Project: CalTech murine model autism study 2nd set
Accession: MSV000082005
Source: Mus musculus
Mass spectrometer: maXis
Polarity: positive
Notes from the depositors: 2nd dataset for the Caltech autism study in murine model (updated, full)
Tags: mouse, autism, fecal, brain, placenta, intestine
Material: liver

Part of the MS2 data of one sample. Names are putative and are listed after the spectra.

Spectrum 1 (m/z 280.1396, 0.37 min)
84.081: 32
97.030: 20
118.088: 74
127.038: 25
130.086: 77 (C6H12NO2+)
132.101: 23
156.102: 20
196.098: 24
198.114: 56 (C10H16NO3+)
216.124: 290 (C10H18NO4+)
217.127: 51
234.136: 56
244.119: 228 (C11H18NO5+)
245.122: 47
262.087: 41
262.130: 999 (C11H20NO6+)
263.131: 119
264.104: 22
280.140: 284 (C11H22NO7+ precursor)
Spectrum 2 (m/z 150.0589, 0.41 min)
85.049: 15
90.054: 18 (C3H8NO2+)
92.031: 14
102.055: 115 (C4H8NO2+)
103.052: 23
104.052: 444 (C4H10NS+)
105.041: 10
128.019: 16
132.056: 15
133.032: 349 (C5H9O2S+)
134.034: 15
139.050: 17
150.058: 999 (C5H12NO2S+ precursor)
Spectrum 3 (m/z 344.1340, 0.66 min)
119.051: 36
123.045: 95 (C7H7O2+)
132.102: 39
136.075: 93
143.058: 60
144.063: 26
146.063: 28
147.045: 92 (C9H7O2+)
148.074: 109
160.078: 26
165.054: 123 (C9H9O3+)
166.087: 33
182.082: 103 (C9H12NO3+)
194.083: 58 (C10H12NO3+)
202.080: 26
280.118: 170 (C14H18NO5+)
308.113: 230 (C15H18NO6+)
309.114: 61
326.125: 999 (C15H20NO7+)
327.126: 201
328.128: 57
344.135: 214 (C15H22NO8+ precursor)

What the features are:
1 (280.1396): Ion C11H22NO7+, likely [M+H]+ of C11H21NO7; structure open. Likely class: Carboxylic acids and derivatives.
Structure candidates for C11H21NO7 [M+H]+, most likely first: N-(1-Deoxy-1-fructosyl)valine, CC(C)C(NCC1(O)OC(CO)C(O)C1O)C(=O)O, p=15%; CC(C)C(NCC(=O)C(O)C(O)C(O)CO)C(=O)O, p=8%; N-(1-deoxy-fructopyranos-1-yl)-valine betaine, CC(C)C(NCC1(O)OCC(O)C(O)C1O)C(=O)O, p=7%; other, p=70%
2 (150.0589): [M+H]+ of C5H11NO2S: Methionine, CSCCC(N)C(=O)O.
Structure candidates for C5H11NO2S [M+H]+, most likely first: Methionine, CSCCC(N)C(=O)O, p=90%; other, p=10%
3 (344.1340): Ion formula probably C15H22NO8+.
